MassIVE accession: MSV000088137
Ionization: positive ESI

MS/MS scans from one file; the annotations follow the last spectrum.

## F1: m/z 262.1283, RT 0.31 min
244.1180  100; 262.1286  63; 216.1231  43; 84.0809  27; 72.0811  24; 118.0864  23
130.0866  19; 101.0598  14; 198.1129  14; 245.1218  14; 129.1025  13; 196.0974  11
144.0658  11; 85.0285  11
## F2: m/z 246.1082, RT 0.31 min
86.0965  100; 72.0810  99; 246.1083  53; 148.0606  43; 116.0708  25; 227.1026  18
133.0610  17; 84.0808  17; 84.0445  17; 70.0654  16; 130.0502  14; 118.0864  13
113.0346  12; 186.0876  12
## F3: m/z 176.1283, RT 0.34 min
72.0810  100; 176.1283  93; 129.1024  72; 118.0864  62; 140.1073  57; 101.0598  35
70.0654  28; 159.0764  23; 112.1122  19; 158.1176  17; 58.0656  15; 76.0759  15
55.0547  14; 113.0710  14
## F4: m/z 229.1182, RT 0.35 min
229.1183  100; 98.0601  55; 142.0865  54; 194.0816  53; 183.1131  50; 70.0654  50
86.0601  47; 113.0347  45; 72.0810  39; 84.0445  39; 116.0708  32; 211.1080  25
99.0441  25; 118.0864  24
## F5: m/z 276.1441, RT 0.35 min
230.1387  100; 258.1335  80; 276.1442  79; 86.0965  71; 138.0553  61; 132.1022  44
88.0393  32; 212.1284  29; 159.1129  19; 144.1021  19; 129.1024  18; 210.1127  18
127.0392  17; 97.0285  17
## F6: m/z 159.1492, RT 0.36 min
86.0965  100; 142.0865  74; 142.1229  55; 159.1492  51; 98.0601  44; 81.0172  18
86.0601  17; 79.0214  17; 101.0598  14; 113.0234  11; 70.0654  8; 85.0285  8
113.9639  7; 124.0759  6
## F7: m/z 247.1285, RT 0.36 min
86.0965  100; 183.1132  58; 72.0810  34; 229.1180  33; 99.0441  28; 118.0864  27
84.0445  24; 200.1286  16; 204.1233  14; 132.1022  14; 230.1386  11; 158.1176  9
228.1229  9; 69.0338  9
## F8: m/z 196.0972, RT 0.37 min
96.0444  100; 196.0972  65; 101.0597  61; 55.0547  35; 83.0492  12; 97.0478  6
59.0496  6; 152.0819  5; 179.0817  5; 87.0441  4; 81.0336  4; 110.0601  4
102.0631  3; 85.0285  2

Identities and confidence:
F1 (262.1283): Composition C11H20NO6+; not identified further.
F2 (246.1082): Composition C9H16N3O5+; not identified further. Estimated probability 0.96.
F3 (176.1283): C8H18NO3+; most likely C8H17NO3 as [M+H]+. No structure assigned. Estimated probability 0.99.
Chance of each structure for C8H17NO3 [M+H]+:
- 0.33 5-(2-hydroxypropylamino)pentanoic acid, CC(O)CNCCCCC(=O)O
- 0.06 5-(1-hydroxypropan-2-ylamino)pentanoic acid, CC(CO)NCCCCC(=O)O
- 0.61 not listed
F4 (229.1182): Main product ions: 194.0816 C10H12NO3+, 183.1131 C9H15N2O2+, 142.0865 C7H12NO2+, 98.0601 C5H8NO+. Composition C10H17N2O4+; not identified further. Class: Carboxylic acids and derivatives. Estimated probability 1.00.
F5 (276.1441): Composition C12H22NO6+; not identified further.
F6 (159.1492): [M+H]+ of C3:0 Cadaverine (C8H18N2O); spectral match. C(N)CCCCNC(=O)CC
F7 (247.1285): C10H19N2O5+; most likely C10H18N2O5 as [M+H]+. No structure assigned. Estimated probability 0.99.
Chance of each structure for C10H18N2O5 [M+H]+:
- 0.49 H-glu-val-oh, CC(C)C(NC(=O)C(N)CCC(=O)O)C(=O)O
- 0.09 gamma-glutamylvaline, CC(C)C(NC(=O)CCC(N)C(=O)O)C(=O)O
- 0.42 not listed
F8 (196.0972): Main product ions: 101.0597 C5H9O2+, 96.0444 C5H6NO+. Composition C10H14NO3+; not identified further. Estimated probability 0.99.
Chance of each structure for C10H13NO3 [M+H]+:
- 0.14 5-(4-oxo-1-pyridinyl)pentanoic acid, O=C(O)CCCCn1ccc(=O)cc1
- 0.03 O=C([O-])CCCC[n+]1cccc(O)c1 (in silico)
- 0.83 not listed
